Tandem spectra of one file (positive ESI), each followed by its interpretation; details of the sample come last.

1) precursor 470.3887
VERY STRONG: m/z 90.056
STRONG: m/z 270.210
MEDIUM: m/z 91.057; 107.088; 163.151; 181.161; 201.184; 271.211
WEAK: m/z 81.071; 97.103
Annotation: C27H52NO5+; most likely C27H51NO5 as [M+H]+. No structure assigned. Likely class: Carboxylic acids and derivatives. RT 8.5 min.
Peak assignments: 270.210 C15H28NO3+; 201.184 C12H25O2+; 90.056 C3H8NO2+; 81.071 C6H9+

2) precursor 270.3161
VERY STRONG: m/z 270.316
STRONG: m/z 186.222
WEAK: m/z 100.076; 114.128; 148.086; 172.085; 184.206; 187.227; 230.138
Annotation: Ion formula C18H40N+; adduct and structure open. Likely class: Organonitrogen compounds. RT 12.1 min.
Peak assignments: 270.316 precursor; 186.222 C12H28N+ (loss of C6H12); 184.206 C12H26N+ (loss of C6H14); 114.128 C7H16N+

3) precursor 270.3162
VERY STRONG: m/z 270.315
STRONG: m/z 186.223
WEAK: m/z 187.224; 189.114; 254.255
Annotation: Ion formula C18H40N+; adduct and structure open. Likely class: Organonitrogen compounds. RT 12.2 min.
Peak assignments: 270.315 precursor; 186.223 C12H28N+ (loss of C6H12)

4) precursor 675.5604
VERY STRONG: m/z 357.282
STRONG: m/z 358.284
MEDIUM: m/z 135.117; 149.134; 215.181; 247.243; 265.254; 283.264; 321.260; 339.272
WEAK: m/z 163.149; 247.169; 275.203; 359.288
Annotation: Ion formula C42H75O6+; adduct and structure open. Likely class: Steroids and steroid derivatives. RT 9.6 min.
Peak assignments: 357.282 C24H37O2+; 339.272 C24H35O+; 321.260 C24H33+; 283.264 C18H35O2+; 275.203 C18H27O2+; 265.254 C18H33O+; 247.243 C18H31+; 247.169 C16H23O2+; 215.181 C16H23+; 163.149 C12H19+; 149.134 C11H17+; 135.117 C10H15+

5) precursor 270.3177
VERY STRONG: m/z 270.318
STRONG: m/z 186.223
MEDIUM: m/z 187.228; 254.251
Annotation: Ion formula C18H40N+; adduct and structure open. Likely class: Organonitrogen compounds. RT 10.7 min.
Peak assignments: 270.318 precursor; 186.223 C12H28N+ (loss of C6H12)

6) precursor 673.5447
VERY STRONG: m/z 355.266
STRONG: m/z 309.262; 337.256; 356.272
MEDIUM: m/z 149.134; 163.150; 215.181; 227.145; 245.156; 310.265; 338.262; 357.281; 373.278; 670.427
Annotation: C42H73O6+; most likely C42H72O6 as [M+H]+. No structure assigned. Likely class: Steroids and steroid derivatives. RT 9.3 min.
Possible structures for C42H72O6 [M+H]+ (probability): CCCCCCC(O)CCCCCCCCCCC(=O)OC1CCC2(C)C(CCC3C2CC(=O)C2(C)C(C(C)CCC(=O)O)CCC32)C1 (in silico), p=0.09; CCCCCCCCC=CCCCCCCCC(=O)OC1CCC2(C)C(C1)CC(O)C1C2CC(O)C2(C)C(C(C)CCC(=O)O)CCC12, p=0.07; something else, p=0.84
Peak assignments: 373.278 C24H37O3+; 357.281 C24H37O2+; 355.266 C24H35O2+; 337.256 C24H33O+; 245.156 C16H21O2+; 227.145 C16H19O+; 215.181 C16H23+; 163.150 C12H19+; 149.134 C11H17+

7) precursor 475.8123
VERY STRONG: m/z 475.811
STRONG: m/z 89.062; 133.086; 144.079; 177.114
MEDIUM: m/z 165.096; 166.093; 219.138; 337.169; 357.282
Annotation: Unassigned. RT 7.3 min.

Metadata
Species: Homo sapiens
Instrument: maXis
Preparation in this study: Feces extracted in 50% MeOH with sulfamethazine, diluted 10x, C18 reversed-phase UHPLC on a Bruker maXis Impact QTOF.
This injection: clinical group: HIV infection with opioid and methamphetamine addiction; extract: 50% methanol; method: C18 RP-UHPLC, Bruker maXis Impact; treatment: with buffer; material: feces
Study: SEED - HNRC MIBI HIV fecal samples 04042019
